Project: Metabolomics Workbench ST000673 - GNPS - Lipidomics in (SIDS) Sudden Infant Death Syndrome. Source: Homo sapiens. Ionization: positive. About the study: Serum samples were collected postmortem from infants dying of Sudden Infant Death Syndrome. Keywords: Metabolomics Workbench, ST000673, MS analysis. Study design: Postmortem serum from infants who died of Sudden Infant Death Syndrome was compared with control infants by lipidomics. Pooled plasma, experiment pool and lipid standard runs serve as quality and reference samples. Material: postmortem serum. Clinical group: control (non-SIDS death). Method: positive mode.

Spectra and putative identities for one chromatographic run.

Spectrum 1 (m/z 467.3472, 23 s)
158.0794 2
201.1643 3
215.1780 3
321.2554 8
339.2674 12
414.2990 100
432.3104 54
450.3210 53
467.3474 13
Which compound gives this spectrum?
Formula C26H43NO5, ion [M+NH4]+. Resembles Glycoursodeoxycholic acid (CC(CCC(=O)NCC(=O)O)C1CCC2C3C(O)CC4CC(O)CCC4(C)C3CCC12C) but not peak for peak; possibly an isomer.
Assigned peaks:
467.3474 C26H47N2O5+ precursor
450.3210 C26H44NO5+ (loss of NH3)
432.3104 C26H42NO4+ (loss of H2O + NH3)
414.2990 C26H40NO3+ (loss of 2 H2O + NH3)
339.2674 C24H35O+ (loss of C2H12N2O4)
215.1780 C16H23+
201.1643 C15H21+

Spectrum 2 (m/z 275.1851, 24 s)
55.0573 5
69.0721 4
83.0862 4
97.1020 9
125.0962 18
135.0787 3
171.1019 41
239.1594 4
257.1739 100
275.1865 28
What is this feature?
Likely formula C14H26O5 ([M+H]+, ion C14H27O5+). Estimated probability 0.99.
Assigned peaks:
275.1865 C14H27O5+ precursor
257.1739 C14H25O4+ (loss of H2O)
171.1019 C9H15O3+ (loss of C5H12O2)
125.0962 C8H13O+ (loss of C6H14O4)
97.1020 C7H13+ (loss of C7H14O5)
83.0862 C6H11+ (loss of C8H16O5)
Ranked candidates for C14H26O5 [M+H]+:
neopentyl glycol azelate, CC(C)(CO)COC(=O)CCCCCCCC(=O)O (45%)
9-(5-hydroxypentoxy)-9-oxononanoic acid, O=C(O)CCCCCCCC(=O)OCCCCCO (12%)
something else (43%)

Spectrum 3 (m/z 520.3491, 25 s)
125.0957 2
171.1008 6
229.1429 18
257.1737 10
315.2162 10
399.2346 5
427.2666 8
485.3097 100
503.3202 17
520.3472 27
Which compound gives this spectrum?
Likely formula C26H46O9 ([M+NH4]+, ion C26H50NO9+). Likely class: Hydroxy acids and derivatives. Estimated probability 0.97.
Assigned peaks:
520.3472 C26H50NO9+ precursor
503.3202 C26H47O9+ (loss of NH3)
485.3097 C26H45O8+ (loss of H2O + NH3)
427.2666 C23H39O7+ (loss of C3H11NO2)
315.2162 C17H31O5+
257.1737 C14H25O4+
229.1429 C12H21O4+
171.1008 C9H15O3+
Ranked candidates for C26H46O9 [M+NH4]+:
O=C(O)CCCCCCCC(=O)OCCCCCOC(=O)CCCCCCCC(=O)OCCCO (in silico) (15%)
something else (85%)

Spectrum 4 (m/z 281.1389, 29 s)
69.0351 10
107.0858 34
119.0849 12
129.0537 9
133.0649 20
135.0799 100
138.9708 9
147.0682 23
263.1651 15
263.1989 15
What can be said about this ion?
Ion formula C15H21O5+; adduct and structure open. Estimated probability 0.99.
Assigned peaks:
135.0799 C9H11O+ (loss of C6H10O4)
133.0649 C9H9O+ (loss of C6H12O4)
129.0537 C6H9O3+ (loss of C9H12O2)
119.0849 C9H11+ (loss of C6H10O5)
107.0858 C8H11+ (loss of C7H10O5)

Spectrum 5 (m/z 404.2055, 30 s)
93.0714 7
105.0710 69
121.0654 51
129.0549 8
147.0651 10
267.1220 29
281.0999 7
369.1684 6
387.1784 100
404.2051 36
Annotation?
Likely formula C22H26O6 ([M+NH4]+, ion C22H30NO6+). Estimated probability 0.99.
Assigned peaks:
404.2051 C22H30NO6+ precursor
387.1784 C22H27O6+ (loss of NH3)
369.1684 C22H25O5+ (loss of H2O + NH3)
281.0999 C14H17O6+ (loss of C8H13N)
267.1220 C14H19O5+ (loss of C8H11NO)
147.0651 C6H11O4+
129.0549 C6H9O3+
121.0654 C8H9O+
Ranked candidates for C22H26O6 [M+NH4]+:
Cc1ccc(C2OC3COC(c4ccc(C)cc4)OC3C(C(O)CO)O2)cc1 (47%)
Cc1cccc(C2OC3COC(c4cccc(C)c4)OC3C(C(O)CO)O2)c1 (6%)
Cc1ccccc1C1OC2COC(c3ccccc3C)OC2C(C(O)CO)O1 (5%)
Cc1ccc(C2OCC(C3OC(c4ccc(C)cc4)OC3C(O)CO)O2)cc1 (4%)
something else (38%)

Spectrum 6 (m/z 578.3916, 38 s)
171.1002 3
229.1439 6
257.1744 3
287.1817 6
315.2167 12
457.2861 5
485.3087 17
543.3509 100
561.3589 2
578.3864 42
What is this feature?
No confident match or formula.

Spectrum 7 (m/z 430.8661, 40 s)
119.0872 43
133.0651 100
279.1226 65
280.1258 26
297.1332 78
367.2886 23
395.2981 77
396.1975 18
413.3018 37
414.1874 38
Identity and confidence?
Not annotated.

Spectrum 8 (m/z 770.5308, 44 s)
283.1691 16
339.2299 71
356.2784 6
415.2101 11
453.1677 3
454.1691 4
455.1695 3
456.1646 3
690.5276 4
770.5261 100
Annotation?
Unknown.

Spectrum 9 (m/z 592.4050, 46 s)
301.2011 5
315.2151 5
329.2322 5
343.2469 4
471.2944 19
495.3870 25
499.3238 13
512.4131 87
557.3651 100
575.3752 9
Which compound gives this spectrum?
Unassigned.

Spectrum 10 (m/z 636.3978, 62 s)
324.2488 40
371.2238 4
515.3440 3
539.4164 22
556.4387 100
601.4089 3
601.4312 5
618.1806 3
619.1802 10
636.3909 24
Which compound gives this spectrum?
Unassigned.

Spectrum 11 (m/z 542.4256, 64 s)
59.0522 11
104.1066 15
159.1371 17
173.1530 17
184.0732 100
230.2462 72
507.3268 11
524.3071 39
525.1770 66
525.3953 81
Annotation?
Not annotated.

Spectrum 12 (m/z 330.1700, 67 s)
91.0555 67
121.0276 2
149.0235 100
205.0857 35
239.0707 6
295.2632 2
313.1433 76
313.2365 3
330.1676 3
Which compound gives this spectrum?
[M+NH4]+ of C19H20O4: Benzyl butyl phthalate, CCCCOC(=O)c1ccccc1C(=O)OCc1ccccc1, or an isomer much like it. Estimated probability 0.99.
Assigned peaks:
330.1676 C19H24NO4+ precursor
313.1433 C19H21O4+ (loss of NH3)
205.0857 C12H13O3+ (loss of C7H11NO)
149.0235 C8H5O3+ (loss of C11H19NO)
Ranked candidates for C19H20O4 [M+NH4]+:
Benzyl butyl phthalate, CCCCOC(=O)c1ccccc1C(=O)OCc1ccccc1 (99%)
something else (1%)

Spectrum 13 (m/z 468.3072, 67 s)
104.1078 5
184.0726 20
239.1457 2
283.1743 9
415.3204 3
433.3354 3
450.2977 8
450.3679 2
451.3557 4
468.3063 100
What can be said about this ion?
Lipid: LPC 14:0 (C22H46NO7P, [M+H]+).
Assigned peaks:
468.3063 C22H47NO7P+ precursor
450.2977 C22H45NO6P+ (loss of H2O)
184.0726 C5H15NO4P+
104.1078 C5H14NO+

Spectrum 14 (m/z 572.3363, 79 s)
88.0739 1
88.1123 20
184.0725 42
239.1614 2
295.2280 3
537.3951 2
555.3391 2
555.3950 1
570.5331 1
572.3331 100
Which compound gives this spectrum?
No confident match or formula.

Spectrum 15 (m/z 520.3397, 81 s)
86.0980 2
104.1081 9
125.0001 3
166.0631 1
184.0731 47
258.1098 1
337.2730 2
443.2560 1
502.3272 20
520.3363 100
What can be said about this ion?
Level 3: LPC 18:2 | C26H50NO7P | [M+H]+.
Assigned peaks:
520.3363 C26H51NO7P+ precursor
502.3272 C26H49NO6P+ (loss of H2O)
337.2730 C21H37O3+ (loss of C5H14NO4P)
184.0731 C5H15NO4P+
125.0001 C2H6O4P+

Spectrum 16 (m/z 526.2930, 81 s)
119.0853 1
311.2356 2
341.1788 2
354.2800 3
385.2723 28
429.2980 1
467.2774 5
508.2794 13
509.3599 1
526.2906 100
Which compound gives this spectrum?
Lipid: LPE 22:6 (C27H44NO7P, [M+H]+).
Assigned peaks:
526.2906 C27H45NO7P+ precursor
508.2794 C27H43NO6P+ (loss of H2O)
467.2774 C25H42NO5P+•
429.2980 C27H41O4+ (loss of H4NO3P)
385.2723 C25H37O3+ (loss of C2H8NO4P)
354.2800 C24H36NO+ (loss of C3H9O6P)

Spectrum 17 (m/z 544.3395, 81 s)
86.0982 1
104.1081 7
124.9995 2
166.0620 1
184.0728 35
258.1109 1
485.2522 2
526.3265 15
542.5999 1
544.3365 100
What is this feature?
[M+H]+ of LPC 20:4, C28H50NO7P (rule-based lipid annotation).
Assigned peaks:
544.3365 C28H51NO7P+ precursor
526.3265 C28H49NO6P+ (loss of H2O)
184.0728 C5H15NO4P+
124.9995 C2H6O4P+

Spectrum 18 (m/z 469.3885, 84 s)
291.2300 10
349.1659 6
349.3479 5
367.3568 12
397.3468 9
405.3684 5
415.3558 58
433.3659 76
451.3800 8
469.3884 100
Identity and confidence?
Likely formula C28H52O5 ([M+H]+, ion C28H53O5+). Estimated probability 0.87.
Assigned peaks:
469.3884 C28H53O5+ precursor
451.3800 C28H51O4+ (loss of H2O)
433.3659 C28H49O3+ (loss of 2 H2O)
415.3558 C28H47O2+ (loss of 3 H2O)
397.3468 C28H45O+ (loss of H8O4)
367.3568 C24H47O2+ (loss of C4H6O3)
349.3479 C24H45O+ (loss of C4H8O4)

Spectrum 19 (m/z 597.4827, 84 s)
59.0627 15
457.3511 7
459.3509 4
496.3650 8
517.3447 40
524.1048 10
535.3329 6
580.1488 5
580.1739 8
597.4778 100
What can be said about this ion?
Unassigned.

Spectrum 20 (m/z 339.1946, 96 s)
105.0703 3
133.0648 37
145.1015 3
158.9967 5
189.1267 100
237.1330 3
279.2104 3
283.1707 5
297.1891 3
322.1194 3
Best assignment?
Ion formula C22H27O3+; adduct and structure open. Estimated probability 0.99.
Assigned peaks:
283.1707 C19H23O2+ (loss of C3H4O)
189.1267 C13H17O+ (loss of C9H10O2)
133.0648 C9H9O+

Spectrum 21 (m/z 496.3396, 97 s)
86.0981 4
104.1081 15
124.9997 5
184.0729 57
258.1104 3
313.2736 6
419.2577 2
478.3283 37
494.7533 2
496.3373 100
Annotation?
LPC 16:0, C24H50NO7P, [M+H]+; lysophosphatidylcholine by its class-specific fragments. The spectrum gives chain length, not branching or attachment site.
Assigned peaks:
496.3373 C24H51NO7P+ precursor
478.3283 C24H49NO6P+ (loss of H2O)
313.2736 C19H37O3+ (loss of C5H14NO4P)
258.1104 C8H21NO6P+
184.0729 C5H15NO4P+
124.9997 C2H6O4P+

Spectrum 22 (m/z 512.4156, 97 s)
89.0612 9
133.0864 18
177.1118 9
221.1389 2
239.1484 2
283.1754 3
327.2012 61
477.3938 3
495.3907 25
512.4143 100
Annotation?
Likely formula C26H54O8 ([M+NH4]+, ion C26H58NO8+). Estimated probability 0.97.
Assigned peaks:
512.4143 C26H58NO8+ precursor
495.3907 C26H55O8+ (loss of NH3)
327.2012 C14H31O8+ (loss of C12H27N)
283.1754 C12H27O7+
239.1484 C10H23O6+
177.1118 C8H17O4+
133.0864 C6H13O3+
Ranked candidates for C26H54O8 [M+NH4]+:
Dodecylheptaglycol, CCCCCCCCCCCCOCCOCCOCCOCCOCCOCCOCCO (14%)
CCCCCCCCCCC(C)OCCOCCOCCOCCOCCOCCOCCO (in silico) (7%)
CCCCCCCC(CCCC)OCCOCCOCCOCCOCCOCCOCCO (6%)
something else (73%)

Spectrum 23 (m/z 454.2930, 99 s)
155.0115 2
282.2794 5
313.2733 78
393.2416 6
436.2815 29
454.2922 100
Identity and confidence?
LPE 16:0, C21H44NO7P, [M+H]+; lysophosphatidylethanolamine by its class-specific fragments. The spectrum gives chain length, not branching or attachment site.
Assigned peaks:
454.2922 C21H45NO7P+ precursor
436.2815 C21H43NO6P+ (loss of H2O)
393.2416 C19H38O6P+ (loss of C2H7NO)
313.2733 C19H37O3+ (loss of C2H8NO4P)
282.2794 C18H36NO+ (loss of C3H9O6P)

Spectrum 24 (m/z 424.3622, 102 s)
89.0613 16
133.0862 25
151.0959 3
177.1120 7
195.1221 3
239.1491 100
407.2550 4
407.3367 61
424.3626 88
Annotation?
[M+NH4]+ of C22H46O6: Laureth-5, CCCCCCCCCCCCOCCOCCOCCOCCOCCO, or an isomer much like it. Estimated probability 0.95.
Assigned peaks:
424.3626 C22H50NO6+ precursor
407.3367 C22H47O6+ (loss of NH3)
239.1491 C10H23O6+ (loss of C12H27N)
Ranked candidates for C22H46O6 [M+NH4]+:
Laureth-5, CCCCCCCCCCCCOCCOCCOCCOCCOCCO (39%)
CCCCCCCCCCC(C)OCCOCCOCCOCCOCCO (4%)
something else (57%)

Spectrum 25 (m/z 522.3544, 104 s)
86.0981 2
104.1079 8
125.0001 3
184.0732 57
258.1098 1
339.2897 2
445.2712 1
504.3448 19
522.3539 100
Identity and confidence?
LPC 18:1, C26H52NO7P, [M+H]+; lysophosphatidylcholine by its class-specific fragments. The chain is known only by its carbons and double bonds.
Assigned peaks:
522.3539 C26H53NO7P+ precursor
504.3448 C26H51NO6P+ (loss of H2O)
339.2897 C21H39O3+ (loss of C5H14NO4P)
184.0732 C5H15NO4P+
125.0001 C2H6O4P+
104.1079 C5H14NO+

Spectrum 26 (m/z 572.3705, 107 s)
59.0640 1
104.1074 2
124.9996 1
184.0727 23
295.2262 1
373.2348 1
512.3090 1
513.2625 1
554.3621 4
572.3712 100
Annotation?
Fragments are those of a lysophosphatidylcholine. Mass fits LPC 22:4, C30H54NO7P, as [M+H]+. The chain is known only by its carbons and double bonds.
Assigned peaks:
572.3712 C30H55NO7P+ precursor
554.3621 C30H53NO6P+ (loss of H2O)
295.2262 C18H31O3+
184.0727 C5H15NO4P+
104.1074 C5H14NO+

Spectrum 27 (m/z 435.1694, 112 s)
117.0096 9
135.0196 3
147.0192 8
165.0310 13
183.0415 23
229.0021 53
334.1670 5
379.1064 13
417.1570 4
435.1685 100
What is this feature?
Likely formula C19H32O7P2 ([M+H]+, ion C19H33O7P2+). Estimated probability 0.93.
Assigned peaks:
435.1685 C19H33O7P2+ precursor
417.1570 C19H31O6P2+ (loss of H2O)
379.1064 C15H25O7P2+ (loss of C4H8)
334.1670 C19H27O3P+•
229.0021 C5H11O6P2+
165.0310 C5H10O4P+
135.0196 C4H8O3P+
Ranked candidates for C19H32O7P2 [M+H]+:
CC(C)(C)c1ccc(OP2OCC(CO)(COP(O)O)CO2)c(C(C)(C)C)c1 (in silico) (20%)
something else (80%)

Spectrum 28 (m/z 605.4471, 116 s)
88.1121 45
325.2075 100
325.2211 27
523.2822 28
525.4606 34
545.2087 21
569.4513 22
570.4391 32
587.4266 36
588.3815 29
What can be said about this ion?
Unknown.

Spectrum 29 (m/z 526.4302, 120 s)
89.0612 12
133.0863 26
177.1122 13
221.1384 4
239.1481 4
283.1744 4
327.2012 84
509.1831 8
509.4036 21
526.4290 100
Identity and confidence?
Likely formula C27H56O8 ([M+NH4]+, ion C27H60NO8+). Estimated probability 0.92.
Assigned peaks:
526.4290 C27H60NO8+ precursor
509.4036 C27H57O8+ (loss of NH3)
327.2012 C14H31O8+ (loss of C13H29N)
283.1744 C12H27O7+
239.1481 C10H23O6+

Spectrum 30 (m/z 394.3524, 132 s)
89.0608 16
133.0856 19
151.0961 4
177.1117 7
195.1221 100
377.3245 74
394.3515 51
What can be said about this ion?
Likely formula C21H44O5 ([M+NH4]+, ion C21H48NO5+). Estimated probability 0.95.
Assigned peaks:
394.3515 C21H48NO5+ precursor
377.3245 C21H45O5+ (loss of NH3)
195.1221 C8H19O5+ (loss of C13H29N)
151.0961 C6H15O4+
Ranked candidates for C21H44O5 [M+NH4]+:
2-[2-[2-(2-tridecoxyethoxy)ethoxy]ethoxy]ethanol, CCCCCCCCCCCCCOCCOCCOCCOCCO (26%)
2-[2-[2-[2-(11-methyldodecoxy)ethoxy]ethoxy]ethoxy]ethanol, CC(C)CCCCCCCCCCOCCOCCOCCOCCO (3%)
something else (71%)
